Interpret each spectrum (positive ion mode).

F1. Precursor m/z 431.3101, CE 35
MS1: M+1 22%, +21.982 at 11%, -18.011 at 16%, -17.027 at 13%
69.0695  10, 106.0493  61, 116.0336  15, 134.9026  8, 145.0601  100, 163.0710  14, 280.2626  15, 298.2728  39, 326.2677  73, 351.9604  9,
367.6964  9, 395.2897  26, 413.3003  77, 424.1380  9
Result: Ion C22H43N2O6+, likely [M+H]+ of C22H42N2O6; structure open. Class: Carboxylic acids and derivatives. Estimated probability 0.96. RT 2.8 min.
Assigned peaks: 69.0695: C5H9+; 106.0493: C3H8NO3+; 116.0336: C4H6NO3+; 145.0601: C5H9N2O3+; 163.0710: C5H11N2O4+; 280.2626: C18H34NO+; 298.2728: C18H36NO2+; 326.2677: C19H36NO3+
Ranked candidates for C22H42N2O6 [M+H]+: 0.30 N-3-hydroxy-13-methyl-hexadecanoyl glycyl-serine, CC(C)CCCCCCCCCCCC(O)CC(=O)NCC(=O)NC(CO)C(=O)O; 0.03 CCCCCCCCCCCCCCC(O)CC(=O)NCC(=O)NC(CO)C(=O)O (in silico); 0.03 CCCC(C)CCCCCCCCCC(O)CC(=O)NCC(=O)NC(CO)C(=O)O; 0.64 none of these

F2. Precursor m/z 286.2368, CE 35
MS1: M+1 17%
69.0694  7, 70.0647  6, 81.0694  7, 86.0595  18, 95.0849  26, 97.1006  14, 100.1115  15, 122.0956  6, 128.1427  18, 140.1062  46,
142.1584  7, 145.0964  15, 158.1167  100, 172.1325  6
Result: Ion C16H32NO3+, likely [M+H]+ of C16H31NO3; structure open. Estimated probability 0.72. RT 2.9 min.
Assigned peaks: 69.0694: C5H9+; 70.0647: C4H8N+; 81.0694: C6H9+; 86.0595: C4H8NO+; 95.0849: C7H11+; 97.1006: C7H13+; 100.1115: C6H14N+; 122.0956: C8H12N+; 128.1427: C8H18N+; 140.1062: C8H14NO+; 142.1584: C9H20N+; 158.1167: C8H16NO2+; 172.1325: C9H18NO2+

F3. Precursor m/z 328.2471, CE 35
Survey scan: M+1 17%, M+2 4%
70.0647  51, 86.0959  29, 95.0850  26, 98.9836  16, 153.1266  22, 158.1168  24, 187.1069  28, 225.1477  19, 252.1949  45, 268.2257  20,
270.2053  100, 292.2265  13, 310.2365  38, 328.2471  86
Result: Ion C18H34NO4+, likely [M+H]+ of C18H33NO4; structure open. Estimated probability 0.74. RT 3.0 min.
Assigned peaks: 70.0647: C4H8N+; 86.0959: C5H12N+; 95.0850: C7H11+; 153.1266: C10H17O+; 158.1168: C8H16NO2+; 225.1477: C13H21O3+; 252.1949: C15H26NO2+; 268.2257: C16H30NO2+; 270.2053: C15H28NO3+; 292.2265: C18H30NO2+; 310.2365: C18H32NO3+; 328.2471: C18H34NO4+ precursor

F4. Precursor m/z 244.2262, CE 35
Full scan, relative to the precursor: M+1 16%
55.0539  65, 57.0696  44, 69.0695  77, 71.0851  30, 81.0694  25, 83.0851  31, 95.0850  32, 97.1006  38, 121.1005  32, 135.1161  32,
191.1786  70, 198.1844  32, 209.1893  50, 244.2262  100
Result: Composition C14H30NO2+; not identified further. Class: Fatty Acyls. Estimated probability 1.00. RT 3.0 min.
Assigned peaks: 55.0539: C4H7+; 57.0696: C4H9+; 69.0695: C5H9+; 71.0851: C5H11+; 81.0694: C6H9+; 83.0851: C6H11+; 95.0850: C7H11+; 97.1006: C7H13+; 121.1005: C9H13+; 191.1786: C14H23+; 198.1844: C12H24NO+; 209.1893: C14H25O+; 244.2262: C14H30NO2+ precursor

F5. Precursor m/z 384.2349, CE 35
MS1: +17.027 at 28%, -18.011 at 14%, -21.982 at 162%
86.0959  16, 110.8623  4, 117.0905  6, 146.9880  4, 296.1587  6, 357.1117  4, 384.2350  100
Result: Ion C18H35NNaO6+, likely [M+Na]+ of C18H35NO6; structure open. Class: Carboxylic acids and derivatives. Another ion of the same compound would help confirm this. Estimated probability 0.92. RT 3.0 min.
Assigned peaks: 86.0959: C5H12N+; 117.0905: C6H13O2+; 384.2350: C18H35NNaO6+ precursor

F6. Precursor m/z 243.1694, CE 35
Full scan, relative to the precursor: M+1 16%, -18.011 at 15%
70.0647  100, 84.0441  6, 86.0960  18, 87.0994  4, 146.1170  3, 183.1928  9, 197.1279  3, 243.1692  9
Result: Ion C12H23N2O3+, likely [M+H]+ of C12H22N2O3; structure open. Class: Carboxylic acids and derivatives. Estimated probability 0.95. RT 3.0 min.
Assigned peaks: 70.0647: C4H8N+; 84.0441: C4H6NO+; 86.0960: C5H12N+; 243.1692: C12H23N2O3+ precursor

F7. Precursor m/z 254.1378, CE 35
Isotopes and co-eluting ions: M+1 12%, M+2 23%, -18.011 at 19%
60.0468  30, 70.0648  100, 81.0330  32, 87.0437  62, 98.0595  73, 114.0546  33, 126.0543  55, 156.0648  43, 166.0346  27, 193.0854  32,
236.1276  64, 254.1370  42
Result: Tentative composition C13H20NO4+. Estimated probability 0.90. RT 3.1 min.
Assigned peaks: 70.0648: C4H8N+; 81.0330: C5H5O+; 87.0437: C4H7O2+; 98.0595: C5H8NO+; 114.0546: C5H8NO2+; 126.0543: C6H8NO2+; 156.0648: C7H10NO3+; 193.0854: C11H13O3+; 236.1276: C13H18NO3+; 254.1370: C13H20NO4+ precursor

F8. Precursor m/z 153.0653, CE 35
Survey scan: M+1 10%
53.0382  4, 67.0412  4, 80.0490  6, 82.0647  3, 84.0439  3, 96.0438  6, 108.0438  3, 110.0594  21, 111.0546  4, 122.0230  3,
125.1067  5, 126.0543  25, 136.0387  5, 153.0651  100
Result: N1-Methyl-2-pyridone-5-carboxamide, Cn1cc(C(N)=O)ccc1=O; C7H8N2O2, [M+H]+. No standard was run. Class: Pyridines and derivatives. Estimated probability 0.94. RT 3.1 min.
Assigned peaks: 53.0382: C4H5+; 80.0490: C5H6N+; 82.0647: C5H8N+; 84.0439: C4H6NO+; 96.0438: C5H6NO+; 108.0438: C6H6NO+; 110.0594: C6H8NO+; 111.0546: C5H7N2O+; 122.0230: C6H4NO2+; 126.0543: C6H8NO2+; 136.0387: C7H6NO2+; 153.0651: C7H9N2O2+ precursor
Ranked candidates for C7H8N2O2 [M+H]+: 0.94 N1-Methyl-2-pyridone-5-carboxamide, Cn1cc(C(N)=O)ccc1=O; 0.06 none of these

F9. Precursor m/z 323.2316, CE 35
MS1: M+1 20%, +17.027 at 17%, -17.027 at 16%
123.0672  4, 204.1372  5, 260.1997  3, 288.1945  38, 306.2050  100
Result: Composition C18H31N2O3+; not identified further. Estimated probability 0.99. RT 3.1 min.
Assigned peaks: 204.1372: C13H18NO+; 288.1945: C18H26NO2+; 306.2050: C18H28NO3+

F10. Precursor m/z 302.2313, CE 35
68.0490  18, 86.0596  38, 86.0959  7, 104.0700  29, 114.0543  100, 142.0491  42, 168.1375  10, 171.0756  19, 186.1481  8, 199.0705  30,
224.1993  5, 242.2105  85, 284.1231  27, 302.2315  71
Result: Composition C16H32NO4+; not identified further. Estimated probability 0.94. RT 3.2 min.
Assigned peaks: 68.0490: C4H6N+; 86.0596: C4H8NO+; 86.0959: C5H12N+; 104.0700: C4H10NO2+; 114.0543: C5H8NO2+; 142.0491: C6H8NO3+; 168.1375: C10H18NO+; 186.1481: C10H20NO2+; 224.1993: C14H26NO+; 242.2105: C14H28NO2+; 302.2315: C16H32NO4+ precursor

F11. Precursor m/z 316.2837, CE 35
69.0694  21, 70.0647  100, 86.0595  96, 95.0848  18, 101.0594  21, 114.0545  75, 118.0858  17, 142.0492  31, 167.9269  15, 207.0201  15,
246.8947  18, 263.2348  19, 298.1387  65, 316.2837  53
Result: Composition C18H38NO3+; not identified further. Estimated probability 0.94. RT 3.3 min.
Assigned peaks: 69.0694: C5H9+; 70.0647: C4H8N+; 86.0595: C4H8NO+; 95.0848: C7H11+; 101.0594: C5H9O2+; 114.0545: C5H8NO2+; 118.0858: C5H12NO2+; 263.2348: C18H31O+; 316.2837: C18H38NO3+ precursor

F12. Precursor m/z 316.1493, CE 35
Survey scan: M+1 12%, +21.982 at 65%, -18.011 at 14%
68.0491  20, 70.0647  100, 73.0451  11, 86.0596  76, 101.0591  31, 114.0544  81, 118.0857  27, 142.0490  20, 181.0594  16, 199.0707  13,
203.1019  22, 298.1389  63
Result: Ion C13H22N3O6+, likely [M+H]+ of C13H21N3O6; structure open. Class: Carboxylic acids and derivatives. Estimated probability 0.97. RT 3.3 min.
Assigned peaks: 68.0491: C4H6N+; 70.0647: C4H8N+; 86.0596: C4H8NO+; 101.0591: C5H9O2+; 114.0544: C5H8NO2+; 118.0857: C5H12NO2+; 142.0490: C6H8NO3+; 181.0594: C8H9N2O3+; 199.0707: C8H11N2O4+; 203.1019: C8H15N2O4+; 298.1389: C13H20N3O5+

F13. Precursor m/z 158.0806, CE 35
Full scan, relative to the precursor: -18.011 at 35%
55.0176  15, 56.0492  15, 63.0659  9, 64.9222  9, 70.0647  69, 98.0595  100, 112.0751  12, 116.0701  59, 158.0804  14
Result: Composition C7H12NO3+; not identified further. Estimated probability 1.00. RT 3.4 min.
Assigned peaks: 55.0176: C3H3O+; 56.0492: C3H6N+; 70.0647: C4H8N+; 98.0595: C5H8NO+; 112.0751: C6H10NO+; 116.0701: C5H10NO2+; 158.0804: C7H12NO3+ precursor

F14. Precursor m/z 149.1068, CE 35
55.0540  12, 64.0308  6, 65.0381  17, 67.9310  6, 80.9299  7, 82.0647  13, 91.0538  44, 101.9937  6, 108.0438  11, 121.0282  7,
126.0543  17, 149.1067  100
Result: Composition C9H13N2+; not identified further. Estimated probability 1.00. RT 3.4 min.
Assigned peaks: 55.0540: C4H7+; 64.0308: C5H4+•; 65.0381: C5H5+; 82.0647: C5H8N+; 91.0538: C7H7+; 149.1067: C9H13N2+ precursor
Ranked candidates for C9H12N2 [M+H]+: 0.05 benzyl(ethyl)diazene, CCN=NCc1ccccc1; 0.05 7-Methyl-1,2,3,4-tetrahydro-1,8-naphthyridine, Cc1ccc2c(n1)NCCC2; 0.90 none of these

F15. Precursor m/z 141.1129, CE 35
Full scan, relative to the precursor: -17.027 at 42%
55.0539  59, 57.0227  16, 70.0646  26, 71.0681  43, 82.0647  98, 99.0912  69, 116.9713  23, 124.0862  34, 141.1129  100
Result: Ion C6H13N4+, likely [M+H]+ of C6H12N4; structure open. Estimated probability 0.85. RT 4.1 min.
Assigned peaks: 55.0539: C4H7+; 70.0646: C4H8N+; 82.0647: C5H8N+; 99.0912: C5H11N2+; 124.0862: C6H10N3+; 141.1129: C6H13N4+ precursor
Ranked candidates for C6H12N4 [M+H]+: 0.45 2-(4-cyanobutyl)guanidine, N#CCCCCN=C(N)N; 0.03 4-ethyl-3,4-dihydropyrazole-2-carboximidamide, CCC1C=NN(C(=N)N)C1; 0.52 none of these

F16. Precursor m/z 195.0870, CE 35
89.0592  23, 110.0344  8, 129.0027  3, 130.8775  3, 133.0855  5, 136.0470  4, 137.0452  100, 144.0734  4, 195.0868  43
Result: Ion C8H11N4O2+, likely [M+H]+ of C8H10N4O2; structure open. Class: Imidazopyrimidines. Estimated probability 0.99. RT 4.4 min.
Assigned peaks: 110.0344: C4H4N3O+; 137.0452: C5H5N4O+; 195.0868: C8H11N4O2+ precursor
Ranked candidates for C8H10N4O2 [M+H]+: 0.18 9-(3-hydroxypropyl)-1H-purin-6-one, O=c1[nH]cnc2c1ncn2CCCO; 0.05 9-(2-hydroxypropyl)-1H-purin-6-one, CC(O)Cn1cnc2c(=O)[nH]cnc21; 0.04 OCCCOc1ncnc2nc[nH]c12 (in silico); 0.73 none of these

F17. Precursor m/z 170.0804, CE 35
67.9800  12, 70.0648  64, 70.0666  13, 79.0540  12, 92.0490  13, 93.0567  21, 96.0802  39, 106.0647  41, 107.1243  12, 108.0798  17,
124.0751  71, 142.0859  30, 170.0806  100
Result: Composition C8H12NO3+; not identified further. Estimated probability 1.00. RT 4.5 min.
Assigned peaks: 70.0648: C4H8N+; 79.0540: C6H7+; 92.0490: C6H6N+; 93.0567: C6H7N+•; 96.0802: C6H10N+; 106.0647: C7H8N+; 108.0798: C7H10N+; 124.0751: C7H10NO+; 142.0859: C7H12NO2+; 170.0806: C8H12NO3+ precursor
Ranked candidates for C8H11NO3 [M+H]+: 0.13 CC1OC(=O)C2CCCN2C1=O; 0.87 none of these

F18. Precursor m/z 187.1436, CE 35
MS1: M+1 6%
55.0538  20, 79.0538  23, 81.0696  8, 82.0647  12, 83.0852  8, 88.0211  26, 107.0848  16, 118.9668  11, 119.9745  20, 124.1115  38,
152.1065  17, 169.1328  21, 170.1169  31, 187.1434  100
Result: Ion C9H19N2O2+, likely [M+H]+ of C9H18N2O2; structure open. Estimated probability 0.95. RT 4.5 min.
Assigned peaks: 55.0538: C4H7+; 79.0538: C6H7+; 81.0696: C6H9+; 82.0647: C5H8N+; 83.0852: C6H11+; 107.0848: C8H11+; 124.1115: C8H14N+; 152.1065: C9H14NO+; 169.1328: C9H17N2O+; 170.1169: C9H16NO2+; 187.1434: C9H19N2O2+ precursor
Ranked candidates for C9H18N2O2 [M+H]+: 0.12 N=C(N)CCCCCCCC(=O)O (in silico); 0.08 8-amino-8-imino-2-methyloctanoic acid, CC(CCCCCC(=N)N)C(=O)O; 0.06 2-amino-8-iminononanoic acid, CC(=N)CCCCCC(N)C(=O)O; 0.04 7-amino-2-ethyl-7-iminoheptanoic acid, CCC(CCCCC(=N)N)C(=O)O; 0.03 6-amino-6-imino-2-propylhexanoic acid, CCCC(CCCC(=N)N)C(=O)O; 0.67 none of these

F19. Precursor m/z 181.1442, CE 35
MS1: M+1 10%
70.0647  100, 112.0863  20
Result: Composition C9H17N4+; not identified further. Estimated probability 0.97. RT 4.5 min.
Assigned peaks: 70.0647: C4H8N+; 112.0863: C5H10N3+

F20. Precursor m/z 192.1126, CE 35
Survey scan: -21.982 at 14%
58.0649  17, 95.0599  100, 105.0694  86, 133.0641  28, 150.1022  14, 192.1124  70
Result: Composition C10H14N3O+; not identified further. Estimated probability 0.99. RT 4.8 min.
Assigned peaks: 58.0649: C3H8N+; 95.0599: C5H7N2+; 105.0694: C8H9+; 133.0641: C9H9O+; 150.1022: C8H12N3+; 192.1124: C10H14N3O+ precursor

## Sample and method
Mass spectrometer: Obitrap ID-X Tribrid
Run details: run type: pooled QC; method: HILIC, positive ESI, metabolomics; material: Bone
Project: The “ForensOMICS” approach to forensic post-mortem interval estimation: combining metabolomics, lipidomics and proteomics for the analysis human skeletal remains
